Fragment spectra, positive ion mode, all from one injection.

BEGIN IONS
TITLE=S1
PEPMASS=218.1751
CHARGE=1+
204.131 53
203.128 6
201.148 4 C11H21O3+ loss of NH3
169.122 100 C10H17O2+ loss of CH7NO
158.126 5
154.094 9
141.127 66 C9H17O+ loss of C2H7NO2
136.084 10
126.099 39
125.096 16 C8H13O+ loss of C3H11NO2
108.089 8
107.086 4
98.105 18
97.101 10 C7H13+
END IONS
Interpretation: Ion C11H24NO3+, likely [M+NH4]+ of C11H20O3; structure open. Class: Fatty Acyls. Observed at 1110 s.

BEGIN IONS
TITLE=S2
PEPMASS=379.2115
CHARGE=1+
379.210 100 C21H31O6+ (precursor)
361.200 33 C21H29O5+ loss of H2O
347.185 27 C20H27O5+ loss of CH4O
329.175 35 C20H25O4+ loss of CH6O2
319.154 21 C18H23O5+ loss of C3H8O
301.180 31 C19H25O3+ loss of C2H6O3
301.143 22 C18H21O4+ loss of C3H10O2
287.164 25 C18H23O3+ loss of C3H8O3
287.127 28
283.169 23 C19H23O2+ loss of C2H8O4
259.133 24 C16H19O3+
216.902 26
213.127 24 C15H17O+
199.111 21 C14H15O+
END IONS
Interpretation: Ion C21H31O6+, likely [M+H]+ of C21H30O6; structure open. Observed at 1119 s.

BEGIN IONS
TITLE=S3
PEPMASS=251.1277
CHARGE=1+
251.127 12 C14H19O4+ (precursor)
233.154 9
219.138 15
219.102 33 C13H15O3+ loss of CH4O
201.091 13 C13H13O2+ loss of CH6O2
191.143 14
191.107 100 C12H15O2+ loss of C2H4O2
175.112 9 C12H15O+ loss of C2H4O3
173.096 15 C12H13O+ loss of C2H6O3
163.075 28 C10H11O2+ loss of C4H8O2
151.075 12 C9H11O2+
149.023 19 C8H5O3+
137.096 13 C9H13O+
98.984 9
END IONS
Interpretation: Ion C14H19O4+, likely [M+H]+ of C14H18O4; structure open. Observed at 1121 s.

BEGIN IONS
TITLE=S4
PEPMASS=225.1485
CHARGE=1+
225.148 14 C13H21O3+ (precursor)
207.138 5 C13H19O2+ loss of H2O
193.122 30 C12H17O2+ loss of CH4O
175.112 20 C12H15O+ loss of CH6O2
165.128 7 C11H17O+ loss of C2H4O2
165.091 3
151.112 5 C10H15O+ loss of C3H6O2
149.132 7 C11H17+ loss of C2H4O3
147.117 100 C11H15+ loss of C2H6O3
133.101 5 C10H13+ loss of C3H8O3
131.086 5 C10H11+ loss of C3H10O3
119.086 4
111.044 9 C6H7O2+
105.070 7 C8H9+
END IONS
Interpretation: The ion is C13H21O3+. Observed at 1117 s.

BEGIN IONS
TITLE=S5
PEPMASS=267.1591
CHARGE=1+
267.159 73 C15H23O4+ (precursor)
253.144 30 C14H21O4+ loss of CH2
249.185 22
249.149 33 C15H21O3+ loss of H2O
235.133 100 C14H19O3+ loss of CH4O
217.122 36 C14H17O2+ loss of CH6O2
207.138 54 C13H19O2+ loss of C2H4O2
193.122 29 C12H17O2+ loss of C3H6O2
189.127 42 C13H17O+ loss of C2H6O3
161.132 35 C12H17+
147.117 25 C11H15+
133.101 30 C10H13+
123.080 40 C8H11O+
107.085 21 C8H11+
END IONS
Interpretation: The ion is C15H23O4+. Observed at 1104 s.

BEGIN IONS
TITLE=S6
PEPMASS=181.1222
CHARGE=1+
181.122 100 C11H17O2+ (precursor)
163.112 3 C11H15O+ loss of H2O
153.127 16 C10H17O+ loss of CO
139.112 2 C9H15O+ loss of C2H2O
135.117 11 C10H15+ loss of CH2O2
125.096 2 C8H13O+ loss of C3H4O
123.080 3 C8H11O+ loss of C3H6O
121.101 6 C9H13+ loss of C2H4O2
111.080 9 C7H11O+ loss of C4H6O
109.101 2 C8H13+ loss of C3H4O2
107.086 4 C8H11+ loss of C3H6O2
95.086 4 C7H11+ loss of C4H6O2
93.070 3 C7H9+ loss of C4H8O2
81.070 2 C6H9+
END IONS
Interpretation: The ion is C11H17O2+. Observed at 1113 s.

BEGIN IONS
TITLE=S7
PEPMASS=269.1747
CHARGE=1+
269.175 100 C15H25O4+ (precursor)
251.164 54 C15H23O3+ loss of H2O
237.148 28 C14H21O3+ loss of CH4O
233.154 34 C15H21O2+ loss of 2 H2O
219.138 59 C14H19O2+ loss of CH6O2
209.154 44 C13H21O2+ loss of C2H4O2
195.102 24 C11H15O3+ loss of C4H10O
191.143 35 C13H19O+ loss of C2H6O3
165.164 51 C12H21+
163.148 31 C12H19+
153.091 41 C9H13O2+
123.117 34 C9H15+
109.101 37 C8H13+
95.086 46 C7H11+
END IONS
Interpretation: The ion is C15H25O4+. Observed at 1103 s.

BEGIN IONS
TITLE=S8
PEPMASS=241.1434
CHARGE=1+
223.169 12
191.107 7 C12H15O2+ loss of CH6O2
181.122 100 C11H17O2+ loss of C2H4O2
163.112 9 C11H15O+ loss of C2H6O3
155.070 33 C8H11O3+ loss of C5H10O
153.127 20 C10H17O+ loss of C3H4O3
135.117 8 C10H15+
127.075 7 C7H11O2+
121.101 7 C9H13+
111.080 9 C7H11O+
109.065 10 C7H9O+
87.080 57 C5H11O+
69.070 15 C5H9+
57.070 13 C4H9+
END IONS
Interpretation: Ion formula probably C13H21O4+. Observed at 1112 s.

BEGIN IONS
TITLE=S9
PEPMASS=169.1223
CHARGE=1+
169.122 45 C10H17O2+ (precursor)
151.112 59 C10H15O+ loss of H2O
141.127 25 C9H17O+ loss of CO
133.101 27 C10H13+ loss of 2 H2O
123.117 100 C9H15+ loss of CH2O2
123.081 18 C8H11O+ loss of C2H6O
109.101 72 C8H13+ loss of C2H4O2
109.065 44 C7H9O+ loss of C3H8O
107.086 96 C8H11+ loss of C2H6O2
95.086 48 C7H11+ loss of C3H6O2
93.070 25 C7H9+ loss of C3H8O2
81.070 64 C6H9+ loss of C4H8O2
69.070 17 C5H9+
67.054 19 C5H7+
END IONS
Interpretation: The ion is C10H17O2+. Observed at 1101 s.

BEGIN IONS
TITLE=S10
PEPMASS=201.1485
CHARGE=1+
201.149 88 C11H21O3+ (precursor)
169.122 89 C10H17O2+ loss of CH4O
155.143 11 C10H19O+ loss of CH2O2
147.117 36 C11H15+ loss of 3 H2O
141.127 100 C9H17O+ loss of C2H4O2
137.133 70 C10H17+ loss of CH2O2 + H2O
123.117 31 C9H15+ loss of C2H6O3
107.086 19 C8H11+ loss of C3H10O3
97.101 15 C7H13+
95.086 45 C7H11+
85.065 26 C5H9O+
83.086 21 C6H11+
81.070 47 C6H9+
71.049 11 C4H7O+
END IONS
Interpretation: The ion is C11H21O3+. May be an in-source fragment. Observed at 1117 s.

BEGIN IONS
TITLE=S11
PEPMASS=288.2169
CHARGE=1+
253.180 14 C15H25O3+ loss of H2O + NH3
239.164 100 C14H23O3+ loss of CH7NO
239.128 4
221.154 46 C14H21O2+ loss of CH9NO2
217.050 4
211.169 11 C13H23O2+ loss of C2H7NO2
210.157 7
179.107 5
178.131 10
175.148 4 C13H19+
160.120 5
139.075 6 C8H11O2+
129.055 6 C6H9O3+
117.055 4
END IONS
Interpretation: Ion C15H30NO4+, likely [M+NH4]+ of C15H26O4; structure open. Observed at 1108 s.

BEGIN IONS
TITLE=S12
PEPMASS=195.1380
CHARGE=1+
195.138 87 C12H19O2+ (precursor)
177.127 16 C12H17O+ loss of H2O
167.143 88 C11H19O+ loss of CO
151.148 36 C11H19+ loss of CO2
149.133 90 C11H17+ loss of CH2O2
139.075 47 C8H11O2+ loss of C4H8
135.117 28 C10H15+ loss of C2H4O2
125.096 34 C8H13O+ loss of C4H6O
121.101 22 C9H13+ loss of C3H6O2
111.080 43 C7H11O+ loss of C5H8O
109.101 100 C8H13+ loss of C4H6O2
107.086 27 C8H11+ loss of C4H8O2
95.086 42 C7H11+
57.070 37 C4H9+
END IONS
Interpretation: The ion is C12H19O2+. Observed at 1104 s.

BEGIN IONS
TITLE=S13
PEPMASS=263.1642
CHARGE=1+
263.164 100 C16H23O3+ (precursor)
245.154 20 C16H21O2+ loss of H2O
231.138 22 C15H19O2+ loss of CH4O
231.102 28
203.143 25 C14H19O+ loss of C2H4O2
203.107 48 C13H15O2+ loss of C3H8O
189.127 19 C13H17O+ loss of C3H6O2
189.091 22 C12H13O2+ loss of C4H10O
175.112 15 C12H15O+ loss of C4H8O2
151.097 32
149.096 18 C10H13O+
121.101 14 C9H13+
89.060 43
57.070 15 C4H9+
END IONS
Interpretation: The ion is C16H23O3+. Observed at 1121 s.

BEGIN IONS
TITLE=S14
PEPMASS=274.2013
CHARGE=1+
257.175 24 C14H25O4+ loss of NH3
243.159 63 C13H23O4+ loss of CH5N
239.164 16 C14H23O3+ loss of H2O + NH3
228.131 6
225.149 18 C13H21O3+ loss of CH7NO
211.170 5 C13H23O2+ loss of CH5NO2
207.138 100 C13H19O2+ loss of CH9NO2
197.154 11 C12H21O2+ loss of C2H7NO2
192.110 5
189.127 12 C13H17O+ loss of CH11NO3
179.143 25 C12H19O+ loss of C2H9NO3
171.117 6 C13H15+
161.133 25 C12H17+
121.101 4 C9H13+
END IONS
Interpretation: The ion is C14H28NO4+. Observed at 1104 s.

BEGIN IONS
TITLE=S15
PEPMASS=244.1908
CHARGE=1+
216.195 18 C12H26NO2+ loss of CO
212.165 100 C12H22NO2+ loss of CH4O
209.190 16
195.138 22 C12H19O2+ loss of CH7NO
191.179 17
170.154 43 C10H20NO+ loss of C3H6O2
153.127 57 C10H17O+ loss of C3H9NO2
149.133 30 C11H17+ loss of C2H9NO3
135.117 63 C10H15+
121.101 16 C9H13+
109.101 38 C8H13+
107.085 17 C8H11+
95.085 40 C7H11+
72.044 22
END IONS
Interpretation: The ion is C13H26NO3+. Observed at 1120 s.

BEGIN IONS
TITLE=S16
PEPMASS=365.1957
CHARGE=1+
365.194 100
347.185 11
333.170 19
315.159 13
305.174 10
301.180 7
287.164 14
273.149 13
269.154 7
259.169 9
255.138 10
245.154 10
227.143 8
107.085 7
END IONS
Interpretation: Unknown. Observed at 1107 s.

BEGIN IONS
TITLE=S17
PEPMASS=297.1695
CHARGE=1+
297.169 63 C16H25O5+ (precursor)
279.195 43
279.160 40 C16H23O4+ loss of H2O
265.144 86 C15H21O4+ loss of CH4O
247.133 73 C15H19O3+ loss of CH6O2
237.149 69 C14H21O3+ loss of C2H4O2
219.138 83 C14H19O2+ loss of C2H6O3
215.107 100 C14H15O2+ loss of C2H10O3
205.122 46 C13H17O2+ loss of C3H8O3
187.112 50 C13H15O+
163.112 70 C11H15O+
125.096 51 C8H13O+
123.081 47 C8H11O+
109.101 40 C8H13+
END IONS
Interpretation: Ion C16H25O5+, likely [M+H]+ of C16H24O5; structure open. Observed at 1108 s.

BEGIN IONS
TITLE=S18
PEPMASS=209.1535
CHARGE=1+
209.154 100 C13H21O2+ (precursor)
191.143 72 C13H19O+ loss of H2O
173.133 75 C13H17+ loss of 2 H2O
153.127 63 C10H17O+ loss of C3H4O
151.112 53 C10H15O+ loss of C3H6O
149.133 82 C11H17+ loss of C2H4O2
149.096 43 C10H13O+ loss of C3H8O
135.117 70 C10H15+ loss of C3H6O2
133.101 86 C10H13+ loss of C3H8O2
125.096 53 C8H13O+ loss of C5H8O
121.101 60 C9H13+ loss of C4H8O2
109.101 67 C8H13+
107.086 49 C8H11+
95.086 46 C7H11+
END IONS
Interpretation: The ion is C13H21O2+. Observed at 1114 s.

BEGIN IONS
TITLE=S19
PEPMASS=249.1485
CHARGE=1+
249.149 100 C15H21O3+ (precursor)
231.138 8 C15H19O2+ loss of H2O
217.122 79 C14H17O2+ loss of CH4O
217.087 7
199.112 14 C14H15O+ loss of CH6O2
189.127 16 C13H17O+ loss of C2H4O2
189.091 15 C12H13O2+ loss of C3H8O
175.112 8 C12H15O+ loss of C3H6O2
175.075 9 C11H11O2+ loss of C4H10O
171.117 41 C13H15+ loss of C2H6O3
161.096 8 C11H13O+ loss of C4H8O2
147.080 8 C10H11O+
143.086 10 C11H11+
133.101 7 C10H13+
END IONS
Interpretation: The ion is C15H21O3+. Observed at 1122 s.

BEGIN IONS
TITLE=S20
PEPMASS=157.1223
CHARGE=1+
157.122 31 C9H17O2+ (precursor)
139.112 51 C9H15O+ loss of H2O
139.075 36
125.096 44 C8H13O+ loss of CH4O
121.101 38 C9H13+ loss of 2 H2O
111.117 23 C8H15+ loss of CH2O2
111.081 29 C7H11O+ loss of C2H6O
97.101 100 C7H13+ loss of C2H4O2
97.065 35 C6H9O+ loss of C3H8O
93.070 26 C7H9+ loss of C2H8O2
83.086 45 C6H11+ loss of C3H6O2
81.070 25 C6H9+ loss of C3H8O2
69.070 68 C5H9+ loss of C4H8O2
55.055 35 C4H7+
END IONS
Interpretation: The ion is C9H17O2+. Observed at 1111 s.

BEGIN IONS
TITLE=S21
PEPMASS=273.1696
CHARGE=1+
255.138 17
254.965 19
241.144 19 C13H21O4+ loss of CH4O
227.128 100 C12H19O4+ loss of C2H6O
213.128 21
209.117 43 C12H17O3+ loss of C2H8O2
191.107 61 C12H15O2+ loss of C2H10O3
181.122 54 C11H17O2+ loss of C3H8O3
163.112 53 C11H15O+
153.128 29 C10H17O+
145.101 16 C11H13+
135.117 19 C10H15+
135.080 20 C9H11O+
111.044 28 C6H7O2+
END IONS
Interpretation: Ion C14H25O5+, likely [M+H]+ of C14H24O5; structure open. Observed at 1104 s.

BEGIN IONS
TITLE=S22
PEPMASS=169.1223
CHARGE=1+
169.122 48 C10H17O2+ (precursor)
151.112 51 C10H15O+ loss of H2O
141.127 86 C9H17O+ loss of CO
133.101 18 C10H13+ loss of 2 H2O
123.117 71 C9H15+ loss of CH2O2
109.101 100 C8H13+ loss of C2H4O2
109.065 32 C7H9O+ loss of C3H8O
107.086 74 C8H11+ loss of C2H6O2
97.101 20 C7H13+ loss of C3H4O2
95.086 23 C7H11+ loss of C3H6O2
93.070 17 C7H9+ loss of C3H8O2
81.070 56 C6H9+ loss of C4H8O2
71.049 19 C4H7O+ loss of C6H10O
57.034 18 C3H5O+
END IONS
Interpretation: The ion is C10H17O2+. Observed at 1123 s.

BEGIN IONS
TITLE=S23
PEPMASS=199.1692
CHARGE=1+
167.143 48 C11H19O+ loss of CH4O
167.107 27
149.133 100 C11H17+ loss of CH6O2
139.112 17 C9H15O+ loss of C3H8O
121.101 42 C9H13+ loss of C3H10O2
111.117 50 C8H15+ loss of C4H8O2
111.080 16 C7H11O+ loss of C5H12O
107.086 29 C8H11+ loss of C4H12O2
97.101 18 C7H13+
97.065 20 C6H9O+
93.070 26 C7H9+
83.086 44 C6H11+
81.070 20 C6H9+
69.070 65 C5H9+
END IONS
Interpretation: The ion is C12H23O2+. Observed at 1112 s.

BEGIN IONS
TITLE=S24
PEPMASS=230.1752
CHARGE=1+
213.149 17 C12H21O3+ loss of NH3
195.138 100 C12H19O2+ loss of H2O + NH3
181.122 11 C11H17O2+ loss of CH7NO
170.126 6
167.143 16 C11H19O+ loss of CH5NO2
166.095 15
151.148 14 C11H19+ loss of CH5NO3
149.133 15 C11H17+ loss of CH7NO3
139.075 14
138.099 8
135.117 5 C10H15+ loss of C2H9NO3
125.096 6 C8H13O+
109.101 18 C8H13+
95.086 9 C7H11+
END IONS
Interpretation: Ion C12H24NO3+, likely [M+NH4]+ of C12H20O3; structure open. Observed at 1105 s.

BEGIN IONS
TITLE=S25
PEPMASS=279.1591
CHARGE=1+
279.158 62 C16H23O4+ (precursor)
261.149 8 C16H21O3+ loss of H2O
251.164 12 C15H23O3+ loss of CO
247.133 17 C15H19O3+ loss of CH4O
233.154 7 C15H21O2+ loss of CH2O2
219.138 11 C14H19O2+ loss of C2H4O2
201.127 9 C14H17O+ loss of C2H6O3
185.133 8 C14H17+ loss of C2H6O4
173.133 7 C13H17+
163.112 7 C11H15O+
151.075 18 C9H11O2+
149.023 100 C8H5O3+
145.101 7 C11H13+
57.070 7 C4H9+
END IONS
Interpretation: The ion is C16H23O4+. Observed at 1105 s.

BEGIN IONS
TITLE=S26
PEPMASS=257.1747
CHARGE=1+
257.175 6 C14H25O4+ (precursor)
243.159 47 C13H23O4+ loss of CH2
239.165 7 C14H23O3+ loss of H2O
225.149 12 C13H21O3+ loss of CH4O
207.138 100 C13H19O2+ loss of CH6O2
197.154 8 C12H21O2+ loss of C2H4O2
189.128 16 C13H17O+ loss of CH8O3
179.143 26 C12H19O+ loss of C2H6O3
171.117 10 C13H15+ loss of CH10O4
161.133 31 C12H17+ loss of C2H8O4
147.117 4 C11H15+
123.080 5 C8H11O+
119.085 4 C9H11+
95.086 5 C7H11+
END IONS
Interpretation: The ion is C14H25O4+. Observed at 1103 s.

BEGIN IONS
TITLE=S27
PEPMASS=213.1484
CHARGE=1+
213.148 16 C12H21O3+ (precursor)
195.138 60 C12H19O2+ loss of H2O
181.122 100 C11H17O2+ loss of CH4O
167.143 44 C11H19O+ loss of CH2O2
153.127 56 C10H17O+ loss of C2H4O2
151.148 24 C11H19+ loss of CH2O3
149.133 35 C11H17+ loss of CH2O2 + H2O
139.076 28 C8H11O2+ loss of C4H10O
135.117 42 C10H15+ loss of C2H6O3
125.096 22 C8H13O+ loss of C4H8O2
121.101 26 C9H13+ loss of C3H8O3
109.101 44 C8H13+
95.086 27 C7H11+
93.070 18 C7H9+
END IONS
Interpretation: The ion is C12H21O3+. Observed at 1107 s.

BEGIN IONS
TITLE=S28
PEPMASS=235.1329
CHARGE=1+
235.133 96 C14H19O3+ (precursor)
221.094 42
217.123 23 C14H17O2+ loss of H2O
204.131 89
203.107 36 C13H15O2+ loss of CH4O
203.083 27
175.112 47 C12H15O+ loss of C2H4O2
161.096 17 C11H13O+ loss of C3H6O2
157.078 22
126.099 22
123.117 100 C9H15+
121.101 39 C9H13+
113.023 66 C5H5O3+
81.070 20 C6H9+
END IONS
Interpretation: The ion is C14H19O3+. Observed at 1110 s.

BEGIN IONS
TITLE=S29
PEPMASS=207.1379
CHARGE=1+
207.138 100 C13H19O2+ (precursor)
189.164 13
189.127 20 C13H17O+ loss of H2O
179.143 25 C12H19O+ loss of CO
175.112 21 C12H15O+ loss of CH4O
175.075 45
161.133 47 C12H17+ loss of CH2O2
151.075 13 C9H11O2+ loss of C4H8
147.117 44 C11H15+ loss of C2H4O2
147.081 16 C10H11O+ loss of C3H8O
133.101 19 C10H13+ loss of C3H6O2
119.086 26 C9H11+ loss of C4H8O2
105.070 13 C8H9+
95.086 9 C7H11+
END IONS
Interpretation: The ion is C13H19O2+. Observed at 1116 s.

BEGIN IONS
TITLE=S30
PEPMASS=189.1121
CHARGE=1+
189.112 63 C9H17O4+ (precursor)
175.097 36 C8H15O4+ loss of CH2
171.117 33
161.096 35
157.086 28 C8H13O3+ loss of CH4O
143.070 97 C7H11O3+ loss of C2H6O
133.101 27
129.091 25 C7H13O2+ loss of C2H4O2
125.096 48 C8H13O+ loss of CH2O2 + H2O
119.086 30
111.080 100 C7H11O+ loss of C2H6O3
97.101 30 C7H13+ loss of C2H4O4
83.086 52 C6H11+
69.070 37 C5H9+
END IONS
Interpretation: Ion C9H17O4+, likely [M+H]+ of C9H16O4; structure open. Observed at 1118 s.

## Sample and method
Source given for the study: environmental samples
Sample metadata: method: laboratory 24; extract: PPL solid-phase extraction; material: algae extract 15% in marine DOM
Study: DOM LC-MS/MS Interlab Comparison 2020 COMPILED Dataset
